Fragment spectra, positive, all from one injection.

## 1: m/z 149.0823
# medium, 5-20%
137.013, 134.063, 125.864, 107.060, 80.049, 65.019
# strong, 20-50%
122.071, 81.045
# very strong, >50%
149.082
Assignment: The ion is C7H9N4+. (p = 1.00). Observed at 225 s.
Peaks:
  80.049: C5H6N+ loss of C2H3N3
  81.045: C4H5N2+ loss of C3H4N2
  107.060: C6H7N2+ loss of CH2N2
  122.071: C6H8N3+ loss of HCN
  149.082: C7H9N4+ precursor

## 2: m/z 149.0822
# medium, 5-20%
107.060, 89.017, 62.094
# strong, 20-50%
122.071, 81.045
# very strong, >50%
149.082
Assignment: Likely formula C7H8N4 ([M+H]+, ion C7H9N4+). (p = 0.94). Observed at 251 s.
Possible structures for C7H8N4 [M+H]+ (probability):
  5,7-Dimethyl-[1,2,4]triazolo[4,3-a]pyrimidine, Cc1cc(C)n2cnnc2n1: 15%
  3,5-dimethyl-[1,2,4]triazolo[4,3-a]pyrimidine, Cc1ccnc2nnc(C)n12: 4%
  (4,6-Dimethylpyrimidin-2-yl)cyanamide, Cc1cc(C)nc(NC#N)n1: 3%
  other: 78%
Peaks:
  81.045: C4H5N2+ loss of C3H4N2
  107.060: C6H7N2+ loss of CH2N2
  122.071: C6H8N3+ loss of HCN
  149.082: C7H9N4+ precursor

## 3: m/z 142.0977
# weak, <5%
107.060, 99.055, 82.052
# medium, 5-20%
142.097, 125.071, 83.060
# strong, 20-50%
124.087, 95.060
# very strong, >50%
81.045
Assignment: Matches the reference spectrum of Histidinol. Formula C6H11N3O, ion [M+H]+, structure [nH]1cncc1CC(N)CO. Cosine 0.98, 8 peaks. Observed at 359 s.
Peaks:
  81.045: C4H5N2+ loss of C2H7NO
  83.060: C4H7N2+ loss of C2H5NO
  95.060: C5H7N2+ loss of CH5NO
  99.055: C4H7N2O+ loss of C2H5N
  107.060: C6H7N2+ loss of H2O + NH3
  124.087: C6H10N3+ loss of H2O
  125.071: C6H9N2O+ loss of NH3
  142.097: C6H12N3O+ precursor

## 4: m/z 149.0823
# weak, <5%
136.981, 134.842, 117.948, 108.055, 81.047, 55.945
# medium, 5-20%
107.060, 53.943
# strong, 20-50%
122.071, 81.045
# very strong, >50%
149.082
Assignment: Likely formula C7H8N4 ([M+H]+, ion C7H9N4+). (p = 0.95). Observed at 167 s.
Peaks:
  81.045: C4H5N2+ loss of C3H4N2
  107.060: C6H7N2+ loss of CH2N2
  108.055: C5H6N3+ loss of C2H3N
  122.071: C6H8N3+ loss of HCN
  149.082: C7H9N4+ precursor

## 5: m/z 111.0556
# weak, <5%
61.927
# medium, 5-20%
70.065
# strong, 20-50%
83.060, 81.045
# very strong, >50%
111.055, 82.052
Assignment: Likely formula C5H6N2O ([M+H]+, ion C5H7N2O+). (p = 0.99). Observed at 369 s.
Possible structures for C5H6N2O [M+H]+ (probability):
  Imidazole-4-acetaldehyde, O=CCc1c[nH]cn1: 49%
  other: 51%
Peaks:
  81.045: C4H5N2+ loss of CH2O
  83.060: C4H7N2+ loss of CO
  111.055: C5H7N2O+ precursor

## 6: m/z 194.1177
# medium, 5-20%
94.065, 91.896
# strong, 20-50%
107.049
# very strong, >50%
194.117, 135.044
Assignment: The ion is C11H16NO2+. (p = 0.99). Observed at 356 s.
Peaks:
  94.065: C6H8N+ loss of C5H8O2
  107.049: C7H7O+ loss of C4H9NO
  135.044: C8H7O2+ loss of C3H9N
  194.117: C11H16NO2+ precursor

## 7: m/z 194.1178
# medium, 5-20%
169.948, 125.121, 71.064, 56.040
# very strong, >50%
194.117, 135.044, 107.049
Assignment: The ion is C11H16NO2+. (p = 0.98). Observed at 362 s.
Peaks:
  107.049: C7H7O+ loss of C4H9NO
  135.044: C8H7O2+ loss of C3H9N
  194.117: C11H16NO2+ precursor

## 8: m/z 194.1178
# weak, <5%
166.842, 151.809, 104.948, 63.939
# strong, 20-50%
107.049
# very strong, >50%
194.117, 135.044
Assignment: The ion is C11H16NO2+. (p = 0.99). Observed at 373 s.
Peaks:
  107.049: C7H7O+ loss of C4H9NO
  135.044: C8H7O2+ loss of C3H9N
  194.117: C11H16NO2+ precursor

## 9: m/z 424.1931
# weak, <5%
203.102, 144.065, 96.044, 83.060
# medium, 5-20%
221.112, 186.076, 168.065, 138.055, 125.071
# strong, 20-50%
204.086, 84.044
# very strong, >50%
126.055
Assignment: Likely formula C16H29N3O10 ([M+H]+, ion C16H30N3O10+). (p = 0.98). Observed at 372 s.
Peaks:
  84.044: C4H6NO+
  125.071: C6H9N2O+
  126.055: C6H8NO2+
  138.055: C7H8NO2+
  168.065: C8H10NO3+
  186.076: C8H12NO4+
  203.102: C8H15N2O4+
  204.086: C8H14NO5+
  221.112: C8H17N2O5+

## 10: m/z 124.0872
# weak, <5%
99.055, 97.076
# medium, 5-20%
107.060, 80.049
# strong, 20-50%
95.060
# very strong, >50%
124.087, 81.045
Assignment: The ion is C6H10N3+. (p = 1.00). Observed at 361 s.
Peaks:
  80.049: C5H6N+ loss of CH4N2
  81.045: C4H5N2+ loss of C2H5N
  95.060: C5H7N2+ loss of CH3N
  107.060: C6H7N2+ loss of NH3
  124.087: C6H10N3+ precursor

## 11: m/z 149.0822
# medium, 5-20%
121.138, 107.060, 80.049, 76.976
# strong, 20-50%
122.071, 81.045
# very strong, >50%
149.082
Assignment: The ion is C7H9N4+. (p = 1.00). Observed at 204 s.
Peaks:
  80.049: C5H6N+ loss of C2H3N3
  81.045: C4H5N2+ loss of C3H4N2
  107.060: C6H7N2+ loss of CH2N2
  122.071: C6H8N3+ loss of HCN
  149.082: C7H9N4+ precursor

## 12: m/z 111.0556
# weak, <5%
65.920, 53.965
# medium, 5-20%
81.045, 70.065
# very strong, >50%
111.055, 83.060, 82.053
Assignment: Likely formula C5H6N2O ([M+H]+, ion C5H7N2O+). Class: Azoles. (p = 0.99). Observed at 374 s.
Possible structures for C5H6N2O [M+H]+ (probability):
  Imidazole-4-acetaldehyde, O=CCc1c[nH]cn1: 49%
  other: 51%
Peaks:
  81.045: C4H5N2+ loss of CH2O
  83.060: C4H7N2+ loss of CO
  111.055: C5H7N2O+ precursor

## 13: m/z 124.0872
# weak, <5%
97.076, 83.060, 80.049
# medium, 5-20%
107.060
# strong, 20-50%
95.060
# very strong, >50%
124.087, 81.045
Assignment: The ion is C6H10N3+. (p = 1.00). Observed at 370 s.
Peaks:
  80.049: C5H6N+ loss of CH4N2
  81.045: C4H5N2+ loss of C2H5N
  95.060: C5H7N2+ loss of CH3N
  107.060: C6H7N2+ loss of NH3
  124.087: C6H10N3+ precursor

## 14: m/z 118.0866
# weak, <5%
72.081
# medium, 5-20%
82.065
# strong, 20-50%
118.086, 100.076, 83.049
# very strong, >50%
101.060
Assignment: The ion is C5H12NO2+. (p = 1.00). Observed at 370 s.
Peaks:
  72.081: C4H10N+ loss of CH2O2
  82.065: C5H8N+ loss of 2 H2O
  83.049: C5H7O+ loss of H2O + NH3
  100.076: C5H10NO+ loss of H2O
  101.060: C5H9O2+ loss of NH3
  118.086: C5H12NO2+ precursor

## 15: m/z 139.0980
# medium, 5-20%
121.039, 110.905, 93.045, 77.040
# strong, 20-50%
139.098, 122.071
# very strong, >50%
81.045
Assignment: The ion is C6H11N4+. (p = 1.00). Observed at 341 s.
Peaks:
  81.045: C4H5N2+ loss of C2H6N2
  93.045: C5H5N2+ loss of CH6N2
  122.071: C6H8N3+ loss of NH3
  139.098: C6H11N4+ precursor

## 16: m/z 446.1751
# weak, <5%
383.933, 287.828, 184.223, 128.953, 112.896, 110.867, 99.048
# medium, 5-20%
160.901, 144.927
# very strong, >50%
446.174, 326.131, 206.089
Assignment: Likely formula C16H29N3O10 ([M+Na]+, ion C16H29N3NaO10+). This ion alone may not settle the call. (p = 0.91). Observed at 376 s.
Peaks:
  206.089: C8H13N3NaO2+
  326.131: C12H21N3NaO6+ loss of C4H8O4
  446.174: C16H29N3NaO10+ precursor

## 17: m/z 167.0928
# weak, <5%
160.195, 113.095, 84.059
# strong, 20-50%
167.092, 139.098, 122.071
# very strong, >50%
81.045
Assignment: The ion is C7H11N4O+. (p = 0.99). Observed at 199 s.
Peaks:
  81.045: C4H5N2+ loss of C3H6N2O
  122.071: C6H8N3+ loss of CH3NO
  139.098: C6H11N4+ loss of CO
  167.092: C7H11N4O+ precursor

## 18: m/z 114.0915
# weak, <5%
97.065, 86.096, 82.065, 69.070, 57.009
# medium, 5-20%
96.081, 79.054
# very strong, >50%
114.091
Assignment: The ion is C6H12NO+. (p = 1.00). Observed at 169 s.
Peaks:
  69.070: C5H9+ loss of CH3NO
  79.054: C6H7+ loss of H2O + NH3
  82.065: C5H8N+ loss of CH4O
  86.096: C5H12N+ loss of CO
  96.081: C6H10N+ loss of H2O
  97.065: C6H9O+ loss of NH3
  114.091: C6H12NO+ precursor

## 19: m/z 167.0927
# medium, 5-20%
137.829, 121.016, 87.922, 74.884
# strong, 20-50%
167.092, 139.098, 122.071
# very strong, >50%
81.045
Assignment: Likely formula C7H10N4O ([M+H]+, ion C7H11N4O+). (p = 0.96). Observed at 262 s.
Possible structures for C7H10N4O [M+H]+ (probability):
  4-amino-5-formamidomethyl-2-methylpyrimidine, Cc1ncc(CNC=O)c(N)n1: 37%
  other: 63%
Peaks:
  81.045: C4H5N2+ loss of C3H6N2O
  122.071: C6H8N3+ loss of CH3NO
  139.098: C6H11N4+ loss of CO
  167.092: C7H11N4O+ precursor

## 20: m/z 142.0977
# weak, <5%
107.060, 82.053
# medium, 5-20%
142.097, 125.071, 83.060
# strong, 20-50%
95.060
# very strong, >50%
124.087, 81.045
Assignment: C6H11N3O, seen as [M+H]+. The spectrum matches Histidinol, NC(CO)Cc1cnc[nH]1 (MSI level 2). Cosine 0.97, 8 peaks. Observed at 370 s.
Peaks:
  81.045: C4H5N2+ loss of C2H7NO
  83.060: C4H7N2+ loss of C2H5NO
  95.060: C5H7N2+ loss of CH5NO
  107.060: C6H7N2+ loss of H2O + NH3
  124.087: C6H10N3+ loss of H2O
  125.071: C6H9N2O+ loss of NH3
  142.097: C6H12N3O+ precursor

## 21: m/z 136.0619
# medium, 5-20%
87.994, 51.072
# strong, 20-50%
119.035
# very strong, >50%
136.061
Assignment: The ion is C5H6N5+. (p = 1.00). Observed at 192 s.
Peaks:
  119.035: C5H3N4+ loss of NH3
  136.061: C5H6N5+ precursor

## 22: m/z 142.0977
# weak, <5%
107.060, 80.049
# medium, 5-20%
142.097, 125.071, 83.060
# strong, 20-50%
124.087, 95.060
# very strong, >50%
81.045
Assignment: [M+H]+ of Histidinol (C6H11N3O); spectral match. C(N)(CO)Cc1cnc[nH]1. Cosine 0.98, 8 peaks. Observed at 364 s.
Peaks:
  80.049: C5H6N+ loss of CH6N2O
  81.045: C4H5N2+ loss of C2H7NO
  83.060: C4H7N2+ loss of C2H5NO
  95.060: C5H7N2+ loss of CH5NO
  107.060: C6H7N2+ loss of H2O + NH3
  124.087: C6H10N3+ loss of H2O
  125.071: C6H9N2O+ loss of NH3
  142.097: C6H12N3O+ precursor

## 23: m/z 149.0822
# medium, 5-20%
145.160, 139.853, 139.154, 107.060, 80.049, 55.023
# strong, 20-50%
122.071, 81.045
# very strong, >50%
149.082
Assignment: The ion is C7H9N4+. (p = 1.00). Observed at 209 s.
Peaks:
  80.049: C5H6N+ loss of C2H3N3
  81.045: C4H5N2+ loss of C3H4N2
  107.060: C6H7N2+ loss of CH2N2
  122.071: C6H8N3+ loss of HCN
  149.082: C7H9N4+ precursor

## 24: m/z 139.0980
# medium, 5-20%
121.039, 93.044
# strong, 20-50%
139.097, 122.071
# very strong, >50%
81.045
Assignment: The ion is C6H11N4+. (p = 1.00). Observed at 336 s.
Peaks:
  81.045: C4H5N2+ loss of C2H6N2
  93.044: C5H5N2+ loss of CH6N2
  122.071: C6H8N3+ loss of NH3
  139.097: C6H11N4+ precursor

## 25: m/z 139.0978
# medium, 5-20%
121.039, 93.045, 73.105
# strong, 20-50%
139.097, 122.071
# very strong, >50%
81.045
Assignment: The ion is C6H11N4+. Class: Diazines. (p = 1.00). Observed at 325 s.
Peaks:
  81.045: C4H5N2+ loss of C2H6N2
  93.045: C5H5N2+ loss of CH6N2
  122.071: C6H8N3+ loss of NH3
  139.097: C6H11N4+ precursor

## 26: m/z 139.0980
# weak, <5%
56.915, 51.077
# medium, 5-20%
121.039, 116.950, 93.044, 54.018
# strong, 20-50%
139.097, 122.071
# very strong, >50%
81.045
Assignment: The ion is C6H11N4+. (p = 1.00). Observed at 358 s.
Peaks:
  81.045: C4H5N2+ loss of C2H6N2
  93.044: C5H5N2+ loss of CH6N2
  122.071: C6H8N3+ loss of NH3
  139.097: C6H11N4+ precursor

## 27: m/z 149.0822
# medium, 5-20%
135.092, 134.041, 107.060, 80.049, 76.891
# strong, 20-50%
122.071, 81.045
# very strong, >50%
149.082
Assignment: The ion is C7H9N4+. (p = 1.00). Observed at 215 s.
Peaks:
  80.049: C5H6N+ loss of C2H3N3
  81.045: C4H5N2+ loss of C3H4N2
  107.060: C6H7N2+ loss of CH2N2
  122.071: C6H8N3+ loss of HCN
  149.082: C7H9N4+ precursor

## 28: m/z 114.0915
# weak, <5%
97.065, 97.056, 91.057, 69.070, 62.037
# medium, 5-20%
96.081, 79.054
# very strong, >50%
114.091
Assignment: The ion is C6H12NO+. (p = 1.00). Observed at 211 s.
Peaks:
  69.070: C5H9+ loss of CH3NO
  79.054: C6H7+ loss of H2O + NH3
  96.081: C6H10N+ loss of H2O
  97.065: C6H9O+ loss of NH3
  114.091: C6H12NO+ precursor

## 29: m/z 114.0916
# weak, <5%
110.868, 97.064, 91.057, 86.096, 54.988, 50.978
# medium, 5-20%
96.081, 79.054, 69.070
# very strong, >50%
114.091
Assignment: The ion is C6H12NO+. (p = 1.00). Observed at 232 s.
Peaks:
  69.070: C5H9+ loss of CH3NO
  79.054: C6H7+ loss of H2O + NH3
  86.096: C5H12N+ loss of CO
  96.081: C6H10N+ loss of H2O
  97.064: C6H9O+ loss of NH3
  114.091: C6H12NO+ precursor

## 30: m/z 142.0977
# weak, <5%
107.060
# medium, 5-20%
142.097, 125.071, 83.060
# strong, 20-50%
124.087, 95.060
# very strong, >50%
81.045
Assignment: Level 2: Histidinol | C6H11N3O | [M+H]+ | NC(CO)Cc1cnc[nH]1. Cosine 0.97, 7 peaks. Observed at 375 s.
Peaks:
  81.045: C4H5N2+ loss of C2H7NO
  83.060: C4H7N2+ loss of C2H5NO
  95.060: C5H7N2+ loss of CH5NO
  107.060: C6H7N2+ loss of H2O + NH3
  124.087: C6H10N3+ loss of H2O
  125.071: C6H9N2O+ loss of NH3
  142.097: C6H12N3O+ precursor

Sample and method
Acquired on: Thermo Fusion
Run type: standard
Method: positive ion mode
Material: metabolite standards
Study: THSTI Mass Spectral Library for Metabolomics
